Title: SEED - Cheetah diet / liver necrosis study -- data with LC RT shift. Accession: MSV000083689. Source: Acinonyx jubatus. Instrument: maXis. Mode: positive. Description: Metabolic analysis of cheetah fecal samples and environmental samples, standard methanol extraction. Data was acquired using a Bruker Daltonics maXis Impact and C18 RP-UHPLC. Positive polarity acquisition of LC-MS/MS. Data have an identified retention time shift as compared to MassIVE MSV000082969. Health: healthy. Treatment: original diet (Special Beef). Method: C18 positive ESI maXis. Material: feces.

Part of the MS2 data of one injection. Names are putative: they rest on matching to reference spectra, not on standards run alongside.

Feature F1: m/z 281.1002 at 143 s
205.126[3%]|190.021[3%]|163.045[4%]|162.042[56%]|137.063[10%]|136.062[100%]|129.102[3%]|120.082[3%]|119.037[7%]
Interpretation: Likely formula C10H12N6O4 ([M+H]+, ion C10H13N6O4+). Estimated probability 0.98.
Possible structures for C10H12N6O4 [M+H]+ (probability): 3-hydroxy-2-(7H-purin-6-ylcarbamoylamino)butanoic acid, CC(O)C(NC(=O)Nc1ncnc2nc[nH]c12)C(=O)O, p=0.38 | other, p=0.62
Assigned peaks: 162.042 C8H6N2O2+•

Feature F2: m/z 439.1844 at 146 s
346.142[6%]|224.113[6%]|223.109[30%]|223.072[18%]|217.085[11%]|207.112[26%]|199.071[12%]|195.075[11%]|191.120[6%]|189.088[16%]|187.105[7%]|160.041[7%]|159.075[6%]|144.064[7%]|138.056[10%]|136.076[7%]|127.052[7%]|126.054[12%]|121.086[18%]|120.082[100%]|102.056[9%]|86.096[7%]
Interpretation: Likely formula C19H26N4O8 ([M+H]+, ion C19H27N4O8+). Class: Polypeptides. Estimated probability 0.95.
Possible structures for C19H26N4O8 [M+H]+ (probability): NC(CCC(=O)O)C(=O)NC(CO)C(=O)NC(Cc1ccccc1)C(=O)NCC(=O)O (in silico), p=0.22 | other, p=0.78
Assigned peaks: 86.096 C5H12N+ | 102.056 C4H8NO2+ | 120.082 C8H10N+ | 126.054 C4H6N4O+• | 136.076 C8H10NO+ | 138.056 C7H8NO2+ | 189.088 C7H13N2O4+ | 199.071 C8H11N2O4+ | 217.085 C11H11N3O2+• | 223.072 C10H11N2O4+ | 223.109 C11H15N2O3+

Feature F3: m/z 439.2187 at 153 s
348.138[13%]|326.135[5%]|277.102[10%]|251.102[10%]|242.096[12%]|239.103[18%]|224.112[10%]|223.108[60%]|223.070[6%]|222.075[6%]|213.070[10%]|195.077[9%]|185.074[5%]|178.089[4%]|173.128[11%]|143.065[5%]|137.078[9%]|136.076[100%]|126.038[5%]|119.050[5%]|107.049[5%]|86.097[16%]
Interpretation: Likely formula C20H30N4O7 ([M+H]+, ion C20H31N4O7+). Estimated probability 0.96.
Possible structures for C20H30N4O7 [M+H]+ (probability): CC(C)CC(N)C(=O)NC(CO)C(=O)NC(Cc1ccc(O)cc1)C(=O)NCC(=O)O (in silico), p=0.11 | CCC(C)C(N)C(=O)NC(CO)C(=O)NC(Cc1ccc(O)cc1)C(=O)NCC(=O)O (in silico), p=0.06 | other, p=0.83
Assigned peaks: 86.097 C5H12N+ | 107.049 C7H7O+ | 136.076 C8H10NO+ | 173.128 C8H17N2O2+ | 195.077 C9H11N2O3+ | 213.070 C17H9+ | 223.108 C11H15N2O3+ | 239.103 C11H15N2O4+ | 251.102 C12H15N2O4+ | 326.135 C14H20N3O6+

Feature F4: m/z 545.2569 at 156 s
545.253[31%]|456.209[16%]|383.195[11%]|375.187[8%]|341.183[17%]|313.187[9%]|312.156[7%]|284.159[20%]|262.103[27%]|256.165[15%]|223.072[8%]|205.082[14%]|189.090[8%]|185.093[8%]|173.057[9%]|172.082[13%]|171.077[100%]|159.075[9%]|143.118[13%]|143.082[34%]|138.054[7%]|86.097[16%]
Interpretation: Likely formula C22H36N6O10 ([M+H]+, ion C22H37N6O10+). Estimated probability 0.92.
Assigned peaks: 86.097 C5H12N+ | 138.054 C7H8NO2+ | 143.082 C6H11N2O2+ | 143.118 C7H15N2O+ | 171.077 C7H11N2O3+ | 185.093 C8H13N2O3+ | 205.082 C7H13N2O5+ | 256.165 C12H22N3O3+ | 262.103 C9H16N3O6+ | 284.159 C11H20N6O3+• | 312.156 C14H22N3O5+ | 341.183 C15H25N4O5+ | 375.187 C15H27N4O7+ | 456.209 C19H30N5O8+ | 545.253 C22H37N6O10+ precursor

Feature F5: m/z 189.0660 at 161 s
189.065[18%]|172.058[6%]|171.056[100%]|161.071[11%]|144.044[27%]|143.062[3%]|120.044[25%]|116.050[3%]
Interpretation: Composition C10H9N2O2+; not identified further. Estimated probability 1.00.
Assigned peaks: 120.044 C7H6NO+ | 144.044 C9H6NO+ | 161.071 C9H9N2O+ | 171.056 C10H7N2O+ | 189.065 C10H9N2O2+ precursor

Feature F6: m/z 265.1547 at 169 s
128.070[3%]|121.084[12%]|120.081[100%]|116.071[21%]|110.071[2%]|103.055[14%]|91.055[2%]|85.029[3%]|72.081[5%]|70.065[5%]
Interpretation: Tentative: Phenylalanylvaline (C14H20N2O3, [M+H]+), C(c1ccccc1)C(N)C(=O)NC(C(=O)O)C(C)C, or a close isomer.
Assigned peaks: 70.065 C4H8N+ | 72.081 C4H10N+ | 103.055 C8H7+ | 120.081 C8H10N+

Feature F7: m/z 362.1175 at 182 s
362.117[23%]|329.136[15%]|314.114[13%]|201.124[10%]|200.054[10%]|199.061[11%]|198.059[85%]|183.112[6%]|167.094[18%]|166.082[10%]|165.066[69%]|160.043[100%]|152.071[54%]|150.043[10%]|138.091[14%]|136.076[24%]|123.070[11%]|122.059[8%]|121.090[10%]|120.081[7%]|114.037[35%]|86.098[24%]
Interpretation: Likely formula C17H19N3O4S ([M+H]+, ion C17H20N3O4S+). Estimated probability 0.92.
Assigned peaks: 114.037 C5H8NS+ | 120.081 C8H10N+ | 121.090 C8H11N+• | 136.076 C8H10NO+ | 138.091 C8H12NO+ | 150.043 C7H6N2O2+• | 152.071 C8H10NO2+ | 160.043 C6H10NO2S+ | 165.066 C8H9N2O2+ | 166.082 C4H12N3O4+ | 167.094 C9H13NO2+• | 198.059 C9H12NO2S+ | 200.054 C12H10NS+ | 314.114 C16H16N3O4+ | 362.117 C17H20N3O4S+ precursor

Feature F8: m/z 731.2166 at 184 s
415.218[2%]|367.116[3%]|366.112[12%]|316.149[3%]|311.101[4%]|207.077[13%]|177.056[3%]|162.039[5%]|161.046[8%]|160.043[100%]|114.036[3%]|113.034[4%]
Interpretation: Composition C32H39N6O10S2+; not identified further. Class: Peptidomimetics. Estimated probability 0.99.
Possible structures (probability): Amoxicillin, CC1(C)SC2C(NC(=O)C(N)c3ccc(O)cc3)C(=O)N2C1C(=O)O as [2M+H]+, p=0.30 | amoxicillin diketopiperazine, CC1(C)SC(C2NC(=O)C(c3ccc(O)cc3)NC2=O)NC1C(=O)O as [2M+H]+, p=0.09 | CC1(C)SC(C(NC(=O)C(N)c2ccc(O)cc2)C(=O)NC(C(=O)NC2C(=O)N3C2SC(C)(C)C3C(=O)O)c2ccc(O)cc2)NC1C(=O)O as [M+H]+, p=0.04 | other, p=0.57
Assigned peaks: 113.034 C4H5N2O2+ | 160.043 C6H10NO2S+ | 162.039 C5H8NO5+ | 207.077 C10H11N2O3+

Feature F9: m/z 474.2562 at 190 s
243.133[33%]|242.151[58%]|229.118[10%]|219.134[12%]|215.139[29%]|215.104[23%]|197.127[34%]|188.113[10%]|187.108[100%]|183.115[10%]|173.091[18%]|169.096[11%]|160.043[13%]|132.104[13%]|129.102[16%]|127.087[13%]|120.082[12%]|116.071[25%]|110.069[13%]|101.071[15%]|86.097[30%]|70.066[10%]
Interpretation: Likely formula C20H35N5O8 ([M+H]+, ion C20H36N5O8+). Estimated probability 0.90.
Assigned peaks: 86.097 C5H12N+ | 101.071 C4H9N2O+ | 116.071 C5H10NO2+ | 127.087 C6H11N2O+ | 129.102 C6H13N2O+ | 169.096 C6H11N5O+• | 187.108 C8H15N2O3+ | 197.127 C8H15N5O+• | 215.104 C9H15N2O4+ | 215.139 C10H19N2O3+ | 219.134 C9H19N2O4+ | 229.118 C10H17N2O4+ | 242.151 C11H20N3O3+ | 243.133 C9H17N5O3+•

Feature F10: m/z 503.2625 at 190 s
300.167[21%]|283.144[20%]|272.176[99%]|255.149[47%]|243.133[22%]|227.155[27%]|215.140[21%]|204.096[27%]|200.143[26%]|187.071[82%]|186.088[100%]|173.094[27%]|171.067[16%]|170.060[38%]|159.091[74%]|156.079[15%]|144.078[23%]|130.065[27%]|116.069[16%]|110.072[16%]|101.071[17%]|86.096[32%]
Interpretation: Likely formula C24H34N6O6 ([M+H]+, ion C24H35N6O6+). Estimated probability 0.96.
Possible structures for C24H34N6O6 [M+H]+ (probability): CC(C)CC(NC(=O)C(N)Cc1c[nH]c2ccccc12)C(=O)NC(CCC(N)=O)C(=O)NCC(=O)O (in silico), p=0.14 | CCC(C)C(NC(=O)C(N)Cc1c[nH]c2ccccc12)C(=O)NC(CCC(N)=O)C(=O)NCC(=O)O (in silico), p=0.05 | other, p=0.81
Assigned peaks: 86.096 C5H12N+ | 101.071 C4H9N2O+ | 110.072 C5H8N3+ | 130.065 C9H8N+ | 170.060 C11H8NO+ | 171.067 C9H7N4+ | 186.088 C7H12N3O3+ | 187.071 C7H11N2O4+ | 200.143 C14H18N+ | 215.140 C10H19N2O3+ | 227.155 C15H19N2+ | 243.133 C9H17N5O3+• | 255.149 C14H17N5+• | 272.176 C16H22N3O+ | 283.144 C17H19N2O2+ | 300.167 C12H22N5O4+

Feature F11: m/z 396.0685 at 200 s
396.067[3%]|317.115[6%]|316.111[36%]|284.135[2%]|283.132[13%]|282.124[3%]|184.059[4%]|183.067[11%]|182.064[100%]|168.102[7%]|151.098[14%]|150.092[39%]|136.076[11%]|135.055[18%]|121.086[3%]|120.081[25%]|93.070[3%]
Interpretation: Likely formula C16H17N3O5S2 ([M+H]+, ion C16H18N3O5S2+). Estimated probability 0.97.
Possible structures for C16H17N3O5S2 [M+H]+ (probability): COc1c(C)cnc(CSc2nc3ccc(OS(=O)(=O)O)cc3[nH]2)c1C (in silico), p=0.22 | other, p=0.78
Assigned peaks: 120.081 C8H10N+ | 135.055 C7H7N2O+ | 136.076 C8H10NO+ | 150.092 C9H12NO+ | 168.102 C9H14NO2+ | 182.064 C9H12NOS+ | 283.132 C16H17N3O2+• | 316.111 C16H18N3O2S+ | 396.067 C16H18N3O5S2+ precursor

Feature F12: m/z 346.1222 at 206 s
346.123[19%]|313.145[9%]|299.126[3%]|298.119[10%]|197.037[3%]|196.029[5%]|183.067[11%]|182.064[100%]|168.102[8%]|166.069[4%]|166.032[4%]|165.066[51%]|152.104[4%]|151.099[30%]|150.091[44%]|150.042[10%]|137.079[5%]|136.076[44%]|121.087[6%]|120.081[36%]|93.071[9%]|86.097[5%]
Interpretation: Composition C17H20N3O3S+; not identified further. Estimated probability 1.00.
Assigned peaks: 86.097 C5H12N+ | 93.071 C7H9+ | 120.081 C8H10N+ | 136.076 C8H10NO+ | 150.091 C9H12NO+ | 151.099 C9H13NO+• | 165.066 C8H9N2O2+ | 166.032 C8H8NOS+ | 168.102 C9H14NO2+ | 182.064 C9H12NOS+ | 298.119 C16H16N3O3+ | 346.123 C17H20N3O3S+ precursor

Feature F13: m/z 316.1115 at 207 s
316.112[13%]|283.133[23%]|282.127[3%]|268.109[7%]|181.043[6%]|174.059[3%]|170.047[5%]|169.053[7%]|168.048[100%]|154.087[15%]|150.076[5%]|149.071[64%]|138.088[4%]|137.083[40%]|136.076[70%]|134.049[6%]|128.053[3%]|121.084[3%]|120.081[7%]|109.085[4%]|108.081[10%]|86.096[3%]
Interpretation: Neutral formula C16H17N3O2S ([M+H]+); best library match Omeprazole 4-desmethylthioether, SMILES COc1ccc2[nH]c(SCc3[nH]cc(C)c(=O)c3C)nc2c1.
Assigned peaks: 108.081 C7H10N+ | 136.076 C8H10NO+ (piece *Cc1[nH]cc(C)c(=O)c1C) | 137.083 C8H11NO+• | 149.071 C8H9N2O+ (piece *c1nc2cc(OC)ccc2[nH]1) | 168.048 C8H10NOS+ (piece *SCc1[nH]cc(C)c(=O)c1C) | 181.043 C8H9N2OS+ (piece *Sc1nc2cc(OC)ccc2[nH]1) | 268.109 C15H14N3O2+ | 283.133 C16H17N3O2+• | 316.112 C16H18N3O2S+ precursor

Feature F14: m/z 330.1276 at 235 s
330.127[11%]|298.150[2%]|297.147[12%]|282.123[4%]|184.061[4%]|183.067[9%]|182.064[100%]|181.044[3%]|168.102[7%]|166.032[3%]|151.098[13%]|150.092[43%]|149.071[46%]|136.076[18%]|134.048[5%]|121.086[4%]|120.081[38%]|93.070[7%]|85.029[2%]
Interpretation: Neutral formula C17H19N3O2S ([M+H]+); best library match Ufiprazole, SMILES COc1ccc2nc(SCc3ncc(C)c(OC)c3C)[nH]c2c1.
Assigned peaks: 93.070 C7H9+ | 120.081 C8H10N+ | 136.076 C8H10NO+ (piece *c1ncc(C)c(OC)c1C) | 149.071 C8H9N2O+ (piece *c1nc2ccc(OC)cc2[nH]1) | 150.092 C9H12NO+ (piece *Cc1ncc(C)c(OC)c1C) | 166.032 C8H8NOS+ | 168.102 C9H14NO2+ | 182.064 C9H12NOS+ (piece *SCc1ncc(C)c(OC)c1C) | 297.147 C17H19N3O2+• | 330.127 C17H20N3O2S+ precursor

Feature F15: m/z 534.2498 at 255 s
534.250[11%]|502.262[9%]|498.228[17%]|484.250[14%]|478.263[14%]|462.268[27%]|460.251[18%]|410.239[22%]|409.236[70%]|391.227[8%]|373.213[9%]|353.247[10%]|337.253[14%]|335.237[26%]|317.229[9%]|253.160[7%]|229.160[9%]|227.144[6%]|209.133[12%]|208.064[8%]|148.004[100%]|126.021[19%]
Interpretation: Composition C26H41NNaO7S+; not identified further. Class: Steroids and steroid derivatives. Estimated probability 0.99.
Assigned peaks: 126.021 C2H8NO3S+ | 208.064 C7H14NO4S+ | 209.133 C16H17+ | 229.160 C16H21O+ | 317.229 C21H33S+ | 335.237 C24H31O+ | 353.247 C24H33O2+ | 409.236 C24H34NaO4+ | 460.251 C24H39NNaO4S+ | 534.250 C26H41NNaO7S+ precursor

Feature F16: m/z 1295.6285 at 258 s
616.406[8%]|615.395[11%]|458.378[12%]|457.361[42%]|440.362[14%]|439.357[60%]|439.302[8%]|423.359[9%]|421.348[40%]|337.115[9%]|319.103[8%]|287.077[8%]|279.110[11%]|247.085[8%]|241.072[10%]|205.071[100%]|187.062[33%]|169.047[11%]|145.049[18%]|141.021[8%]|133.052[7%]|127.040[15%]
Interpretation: Composition C61H99O29+; not identified further. Estimated probability 0.98.
Assigned peaks: 127.040 C6H7O3+ | 205.071 C8H13O6+ | 287.077 C12H15O8+ | 319.103 C13H19O9+ | 421.348 C30H45O+ | 439.357 C30H47O2+ | 458.378 C30H50O3+•

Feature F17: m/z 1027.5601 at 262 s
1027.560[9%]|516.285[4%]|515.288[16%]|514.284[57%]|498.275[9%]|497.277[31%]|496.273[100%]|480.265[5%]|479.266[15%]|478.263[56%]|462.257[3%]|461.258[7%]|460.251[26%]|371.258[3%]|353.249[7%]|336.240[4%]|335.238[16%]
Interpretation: Composition C52H87N2O14S2+; not identified further. Class: Steroids and steroid derivatives. Estimated probability 0.99.
Assigned peaks: 335.238 C24H31O+ | 353.249 C24H33O2+ | 460.251 C26H38NO4S+ | 478.263 C26H40NO5S+ | 496.273 C26H42NO6S+ | 514.284 C26H44NO7S+ | 516.285 C22H46NO10S+ | 1027.560 C52H87N2O14S2+ precursor

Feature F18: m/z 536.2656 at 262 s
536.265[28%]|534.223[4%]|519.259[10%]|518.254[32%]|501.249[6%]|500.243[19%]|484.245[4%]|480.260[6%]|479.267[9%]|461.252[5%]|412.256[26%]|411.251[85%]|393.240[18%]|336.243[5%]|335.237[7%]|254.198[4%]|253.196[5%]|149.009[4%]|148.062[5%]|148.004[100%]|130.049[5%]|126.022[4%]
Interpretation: Composition C26H43NNaO7S+; not identified further. Estimated probability 0.99.
Assigned peaks: 130.049 C5H8NO3+ | 148.062 C5H10NO4+ | 335.237 C24H31O+ | 411.251 C24H36NaO4+ | 461.252 C24H38NaO7+ | 518.254 C26H41NNaO6S+ | 536.265 C26H43NNaO7S+ precursor

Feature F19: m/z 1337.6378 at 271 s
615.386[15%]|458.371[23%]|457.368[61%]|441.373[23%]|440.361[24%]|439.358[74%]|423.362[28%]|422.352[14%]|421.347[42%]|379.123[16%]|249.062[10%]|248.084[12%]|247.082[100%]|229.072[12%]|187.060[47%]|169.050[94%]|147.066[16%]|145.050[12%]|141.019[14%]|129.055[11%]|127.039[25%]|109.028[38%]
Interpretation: Composition C63H101O30+; not identified further. Estimated probability 0.99.
Assigned peaks: 109.028 C6H5O2+ | 127.039 C6H7O3+ | 129.055 C6H9O3+ | 141.019 C6H5O4+ | 145.050 C6H9O4+ | 147.066 C6H11O4+ | 169.050 C8H9O4+ | 187.060 C8H11O5+ | 229.072 C10H13O6+ | 247.082 C10H15O7+ | 249.062 C9H13O8+ | 379.123 C15H23O11+ | 421.347 C30H45O+ | 423.362 C30H47O+ | 439.358 C30H47O2+ | 441.373 C30H49O2+ | 457.368 C30H49O3+

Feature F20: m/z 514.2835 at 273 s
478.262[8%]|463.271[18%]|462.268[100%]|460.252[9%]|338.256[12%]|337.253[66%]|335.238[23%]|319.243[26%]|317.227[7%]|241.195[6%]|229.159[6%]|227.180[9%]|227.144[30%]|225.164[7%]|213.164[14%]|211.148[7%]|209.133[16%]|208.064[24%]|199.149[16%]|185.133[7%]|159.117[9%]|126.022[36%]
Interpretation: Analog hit: Taurocholic acid | CC(CCC(=O)NCCS(=O)(=O)O)C1CCC2C3C(O)CC4CC(O)CCC4(C)C3CC(O)C12C | [M+H-H2O]+ | delta +15.9949 | +O. 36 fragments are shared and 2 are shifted. That gives C26H44NO7S+. Suggests an extra oxygen (hydroxylated or oxidized form). Treat the relationship as a lead only.
Assigned peaks: 126.022 C2H8NO3S+ | 159.117 C12H15+ | 185.133 C14H17+ | 199.149 C15H19+ | 208.064 C7H14NO4S+ | 209.133 C16H17+ | 211.148 C16H19+ | 213.164 C16H21+ | 225.164 C17H21+ | 227.144 C16H19O+ | 227.180 C17H23+ | 229.159 C16H21O+ | 241.195 C18H25+ | 319.243 C24H31+ | 335.238 C24H31O+ | 337.253 C24H33O+ | 478.262 C26H40NO5S+

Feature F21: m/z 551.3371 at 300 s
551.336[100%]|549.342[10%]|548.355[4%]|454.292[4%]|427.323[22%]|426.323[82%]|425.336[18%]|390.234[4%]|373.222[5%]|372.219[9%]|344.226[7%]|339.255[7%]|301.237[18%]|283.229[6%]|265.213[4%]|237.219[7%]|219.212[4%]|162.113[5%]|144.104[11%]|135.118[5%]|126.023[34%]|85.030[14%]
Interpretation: Likely formula C26H50N2O8S ([M+H]+, ion C26H51N2O8S+). Estimated probability 0.93.
Possible structures for C26H50N2O8S [M+H]+ (probability): C[N+](C)(C)CC(CC(=O)[O-])OC(=O)CCCCCCCCCCCCCCCC(=O)NCCS(=O)(=O)O (in silico), p=0.20 | other, p=0.80
Assigned peaks: 126.023 C2H8NO3S+ | 162.113 C7H16NO3+ | 219.212 C16H27+ | 265.213 C12H29N2O4+ | 344.226 C18H34NO3S+ | 373.222 C19H33O7+ | 426.323 C24H44NO5+ | 551.336 C26H51N2O8S+ precursor

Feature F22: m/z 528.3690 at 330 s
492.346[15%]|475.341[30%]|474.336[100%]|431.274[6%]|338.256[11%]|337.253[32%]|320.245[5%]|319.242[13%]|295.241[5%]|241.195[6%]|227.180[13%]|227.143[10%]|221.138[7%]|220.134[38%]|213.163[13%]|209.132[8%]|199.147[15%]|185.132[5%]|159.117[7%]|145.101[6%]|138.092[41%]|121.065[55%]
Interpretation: Likely formula C32H49NO5 ([M+H]+, ion C32H50NO5+). Class: Steroids and steroid derivatives. Estimated probability 0.98.
Possible structures for C32H49NO5 [M+H]+ (probability): COc1ccc(CNC(=O)CCC(C)C2CCC3C4C(O)CC5CC(O)CCC5(C)C4CC(O)C23C)cc1, p=0.06 | Cholyl Tyramine, CC(CCC(=O)NCCc1ccc(O)cc1)C1CCC2C3C(O)CC4CC(O)CCC4(C)C3CC(O)C12C (in silico), p=0.05 | COc1ccccc1CNC(=O)CCC(C)C1CCC2C3C(O)CC4CC(O)CCC4(C)C3CC(O)C12C, p=0.05 | other, p=0.84
Assigned peaks: 121.065 C8H9O+ | 138.092 C8H12NO+ | 145.101 C11H13+ | 159.117 C12H15+ | 185.132 C14H17+ | 209.132 C16H17+ | 220.134 C13H18NO2+ | 227.143 C16H19O+ | 227.180 C17H23+ | 241.195 C18H25+ | 319.242 C24H31+ | 337.253 C24H33O+ | 474.336 C32H44NO2+

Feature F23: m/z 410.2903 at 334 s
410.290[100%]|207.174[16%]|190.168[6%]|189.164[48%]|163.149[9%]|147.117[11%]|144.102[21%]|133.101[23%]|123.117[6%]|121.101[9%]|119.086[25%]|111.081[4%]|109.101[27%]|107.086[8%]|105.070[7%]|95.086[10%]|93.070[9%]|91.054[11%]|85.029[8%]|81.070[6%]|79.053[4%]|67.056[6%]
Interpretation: Composition C23H40NO5+; not identified further. Estimated probability 0.98.
Assigned peaks: 81.070 C6H9+ | 85.029 C4H5O2+ | 91.054 C7H7+ | 93.070 C7H9+ | 95.086 C7H11+ | 105.070 C8H9+ | 107.086 C8H11+ | 109.101 C8H13+ | 111.081 C7H11O+ | 119.086 C9H11+ | 121.101 C9H13+ | 123.117 C9H15+ | 133.101 C10H13+ | 144.102 C7H14NO2+ | 147.117 C11H15+ | 163.149 C12H19+ | 189.164 C14H21+ | 207.174 C14H23O+ | 410.290 C23H40NO5+ precursor

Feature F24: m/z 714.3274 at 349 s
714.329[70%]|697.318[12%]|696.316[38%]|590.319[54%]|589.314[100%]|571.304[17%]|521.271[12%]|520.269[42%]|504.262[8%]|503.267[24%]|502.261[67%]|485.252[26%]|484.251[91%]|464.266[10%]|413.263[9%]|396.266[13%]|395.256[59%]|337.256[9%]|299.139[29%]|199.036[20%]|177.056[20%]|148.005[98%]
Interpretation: Ion formula probably C36H53NNaO10S+. Estimated probability 0.88.
Assigned peaks: 148.005 C2H7NNaO3S+ | 337.256 C21H37OS+ | 395.256 C24H36NaO3+ | 396.266 C27H35NNa+ | 502.261 C26H41NNaO5S+ | 589.314 C34H46NaO7+ | 714.329 C36H53NNaO10S+ precursor

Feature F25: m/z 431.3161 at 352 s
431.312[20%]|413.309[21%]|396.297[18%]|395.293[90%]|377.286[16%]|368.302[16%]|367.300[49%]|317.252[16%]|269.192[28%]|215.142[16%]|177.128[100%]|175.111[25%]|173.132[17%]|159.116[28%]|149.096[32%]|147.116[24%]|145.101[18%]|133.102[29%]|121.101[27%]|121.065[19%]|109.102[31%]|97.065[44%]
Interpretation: [M+H]+ of C27H42O4: CC(CCCC(C)C1CCC2C3C(O)CC4=CC(=O)CCC4(C)C3CCC12C)C(=O)O. Class: Steroids and steroid derivatives. Estimated probability 0.91.
Possible structures for C27H42O4 [M+H]+ (probability): CC(CCCC(C)C1CCC2C3C(O)CC4=CC(=O)CCC4(C)C3CCC12C)C(=O)O, p=0.91 | other, p=0.09
Assigned peaks: 97.065 C6H9O+ | 109.102 C8H13+ | 121.065 C8H9O+ | 121.101 C9H13+ | 133.102 C10H13+ | 145.101 C11H13+ | 147.116 C11H15+ | 149.096 C10H13O+ | 159.116 C12H15+ | 173.132 C13H17+ | 177.128 C12H17O+ | 367.300 C26H39O+ | 377.286 C27H37O+ | 431.312 C27H43O4+ precursor
